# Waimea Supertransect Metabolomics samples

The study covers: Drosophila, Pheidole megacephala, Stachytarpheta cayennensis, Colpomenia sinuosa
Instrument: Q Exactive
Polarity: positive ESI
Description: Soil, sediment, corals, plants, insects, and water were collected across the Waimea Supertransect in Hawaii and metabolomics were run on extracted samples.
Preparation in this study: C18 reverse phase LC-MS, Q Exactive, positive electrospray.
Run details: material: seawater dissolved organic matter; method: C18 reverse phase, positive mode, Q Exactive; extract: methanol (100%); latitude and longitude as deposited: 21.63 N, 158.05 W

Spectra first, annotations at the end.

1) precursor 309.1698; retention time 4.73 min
strong (>30%): 161.0964 [C11H13O+] 175.0753 [C11H11O2+] 175.1117 [C12H15O+] 189.0910 [C12H13O2+] 189.1274 [C13H17O+] 203.1072 [C13H15O2+] 217.0857 217.1224 [C14H17O2+] 231.1381 [C15H19O2+] 249.1120 [C14H17O4+] 249.1488 [C15H21O3+] 259.1326 [C16H19O3+] 277.1450 [C16H21O4+] 309.1716 [precursor]
2) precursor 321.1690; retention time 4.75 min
strong (>30%): 173.0966 [C12H13O+] 187.1121 [C13H15O+] 201.0912 [C13H13O2+] 201.1278 [C14H17O+] 215.1077 [C14H15O2+] 229.0861 229.1217 [C15H17O2+] 243.1380 [C16H19O2+] 247.1332 [C15H19O3+] 261.1125 [C15H17O4+] 261.1483 [C16H21O3+] 289.1440 [C17H21O4+] 303.1597 [C18H23O4+] 321.1697 [precursor]
3) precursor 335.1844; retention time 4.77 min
strong (>30%): 215.1076 [C14H15O2+] 243.1020 257.1543 [C17H21O2+] 303.1598 [C18H23O4+] 335.1856 [precursor]
medium (5-30%): 187.1121 [C13H15O+] 215.1429 [C15H19O+] 229.1223 [C15H17O2+] 243.1381 [C16H19O2+] 257.1180 [C16H17O3+] 275.1283 [C16H19O4+] 275.1646 [C17H23O3+] 303.1235 317.1756 [C19H25O4+]
4) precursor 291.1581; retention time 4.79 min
strong (>30%): 157.1015 [C12H13+] 189.0913 [C12H13O2+] 213.0917 [C14H13O2+] 217.0867 [C13H13O3+] 217.1225 [C14H17O2+] 231.1021 [C14H15O3+] 231.1380 [C15H19O2+] 245.1539 [C16H21O2+] 259.0968 259.1335 [C16H19O3+] 273.1490 [C17H21O3+] 291.1591 [precursor]
medium (5-30%): 185.0968 [C13H13O+] 213.1275 [C15H17O+]
5) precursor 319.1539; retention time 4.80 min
strong (>30%): 199.1123 [C14H15O+] 241.1227 [C16H17O2+] 259.1335 [C16H19O3+] 287.1286 [C17H19O4+] 287.1650 319.1540 [precursor]
medium (5-30%): 185.0964 [C13H13O+] 213.1277 [C15H17O+] 227.1067 [C15H15O2+] 245.1171 [C15H17O3+] 259.0961 [C15H15O4+] 259.1694 301.1443 [C18H21O4+] 301.1803
6) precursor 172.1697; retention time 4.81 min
strong (>30%): 172.1698 [precursor]
medium (5-30%): 116.1074 [C6H14NO+] 130.1593 [C8H20N+]
weak (<5%): 109.1018 [C8H13+] 130.9667 148.9773
7) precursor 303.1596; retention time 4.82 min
strong (>30%): 285.0782 285.1492 [C18H21O3+] 303.1596 [precursor]
medium (5-30%): 133.1016 [C10H13+] 157.1016 [C12H13+] 215.1062 [C14H15O2+] 225.1280 [C16H17O+] 229.0862 [C14H13O3+] 229.1224 [C15H17O2+] 243.1020 [C15H15O3+] 243.1381 [C16H19O2+] 257.1541 [C17H21O2+] 271.0607 271.1317
8) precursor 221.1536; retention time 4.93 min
strong (>30%): 107.0861 [C8H11+] 123.1172 [C9H15+] 125.0964 [C8H13O+] 133.1014 [C10H13+] 161.0963 [C11H13O+] 203.1433 [C14H19O+] 221.1538 [precursor]
medium (5-30%): 97.0654 [C6H9O+] 105.0703 [C8H9+] 119.0860 [C9H11+] 147.0808 [C10H11O+] 147.1171 [C11H15+] 161.1325 [C12H17+] 193.1592 [C13H21O+]

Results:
1 (309.1698): Composition C17H25O5+; not identified further.
2 (321.1690): Composition C18H25O5+; not identified further.
3 (335.1844): Composition C19H27O5+; not identified further.
4 (291.1581): Composition C17H23O4+; not identified further.
5 (319.1539): Composition C18H23O5+; not identified further.
6 (172.1697): Ion C10H22NO+, likely [M+H]+ of C10H21NO; structure open. Likely class: Carboxylic acids and derivatives.
Candidates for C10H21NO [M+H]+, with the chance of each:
- N,N-Dibutylacetamide, CCCCN(CCCC)C(C)=O (0.17)
- something else (0.83)
7 (303.1596): Composition C18H23O4+; not identified further.
8 (221.1536): Composition C14H21O2+; not identified further.
